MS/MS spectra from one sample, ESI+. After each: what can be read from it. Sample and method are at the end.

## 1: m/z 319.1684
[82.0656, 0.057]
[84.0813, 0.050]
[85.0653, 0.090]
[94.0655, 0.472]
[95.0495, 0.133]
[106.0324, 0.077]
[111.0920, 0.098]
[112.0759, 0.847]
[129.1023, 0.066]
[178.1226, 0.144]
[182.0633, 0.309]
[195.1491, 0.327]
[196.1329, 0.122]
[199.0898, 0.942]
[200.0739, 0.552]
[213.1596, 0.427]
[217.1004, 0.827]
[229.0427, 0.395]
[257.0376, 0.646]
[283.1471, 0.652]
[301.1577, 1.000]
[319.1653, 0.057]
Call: Assigned ions: 301.1577 C14H25N2O3S+, 217.1004 C9H17N2O2S+, 199.0898 C9H15N2OS+, 112.0759 C6H10NO+. Ion C14H27N2O4S+, likely [M+H]+ of C14H26N2O4S; structure open. Observed at 224 s.

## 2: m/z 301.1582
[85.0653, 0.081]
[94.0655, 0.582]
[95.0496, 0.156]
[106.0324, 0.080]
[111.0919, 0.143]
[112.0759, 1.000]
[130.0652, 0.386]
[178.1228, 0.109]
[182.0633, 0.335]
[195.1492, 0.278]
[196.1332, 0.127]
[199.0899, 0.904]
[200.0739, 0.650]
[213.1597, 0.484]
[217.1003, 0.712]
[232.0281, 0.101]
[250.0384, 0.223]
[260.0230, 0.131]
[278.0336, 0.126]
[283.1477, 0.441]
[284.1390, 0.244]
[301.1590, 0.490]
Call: Assigned ions: 199.0899 C9H15N2OS+, 112.0759 C6H10NO+. Tentative composition C14H25N2O3S+. Co-elutes with scan 1, which gives this ion as a fragment: possibly formed in the source. Observed at 224 s.

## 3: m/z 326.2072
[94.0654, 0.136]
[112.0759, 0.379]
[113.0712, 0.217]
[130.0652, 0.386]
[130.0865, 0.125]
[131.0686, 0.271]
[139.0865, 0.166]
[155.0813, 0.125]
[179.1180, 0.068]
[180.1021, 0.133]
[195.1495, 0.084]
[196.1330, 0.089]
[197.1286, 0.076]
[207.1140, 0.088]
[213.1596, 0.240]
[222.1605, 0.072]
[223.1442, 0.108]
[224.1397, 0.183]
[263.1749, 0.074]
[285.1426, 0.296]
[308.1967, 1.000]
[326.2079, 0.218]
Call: Fragments: 308.1967 C16H26N3O3+, 130.0652 C9H8N+. Tentative composition C16H28N3O4+. Observed at 228 s.

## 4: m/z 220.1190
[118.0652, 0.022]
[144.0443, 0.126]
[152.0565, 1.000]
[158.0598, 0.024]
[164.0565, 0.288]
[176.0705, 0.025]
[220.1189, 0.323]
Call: Ion C10H14N5O+, likely [M+H]+ of C10H13N5O; structure open. Observed at 225 s.
Chance of each structure for C10H13N5O [M+H]+: 42% 8-oxo-isopentenyladenine, CC(C)=CCNc1ncnc2[nH]c(=O)[nH]c12; 18% 6-(3-methylbut-2-enylimino)-3,5-dihydropurin-2-one, CC(C)=CCN=C1NC(=O)NC2=NC=NC21; 40% not listed

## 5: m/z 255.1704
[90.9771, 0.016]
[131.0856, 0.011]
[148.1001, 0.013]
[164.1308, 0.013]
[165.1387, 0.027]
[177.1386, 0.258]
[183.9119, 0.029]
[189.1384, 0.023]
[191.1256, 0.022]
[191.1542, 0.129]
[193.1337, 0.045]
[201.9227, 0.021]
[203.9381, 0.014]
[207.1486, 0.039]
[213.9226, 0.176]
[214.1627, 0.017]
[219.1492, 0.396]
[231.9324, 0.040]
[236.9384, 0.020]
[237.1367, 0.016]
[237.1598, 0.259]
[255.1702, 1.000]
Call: Ion C13H23N2O3+, likely [M+H]+ of C13H22N2O3; structure open. Observed at 228 s.

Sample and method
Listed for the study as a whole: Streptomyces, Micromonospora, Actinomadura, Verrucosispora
Acquired on: Q Exactive
Study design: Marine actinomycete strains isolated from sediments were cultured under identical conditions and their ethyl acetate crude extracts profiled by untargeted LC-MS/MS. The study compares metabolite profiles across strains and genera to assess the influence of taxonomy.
Medium: medium A1
Material: bacterial culture crude extract
Strain: PTE-061
Time: 7 days
Extract: ethyl acetate
Method: Q Exactive, C18, positive mode
Study: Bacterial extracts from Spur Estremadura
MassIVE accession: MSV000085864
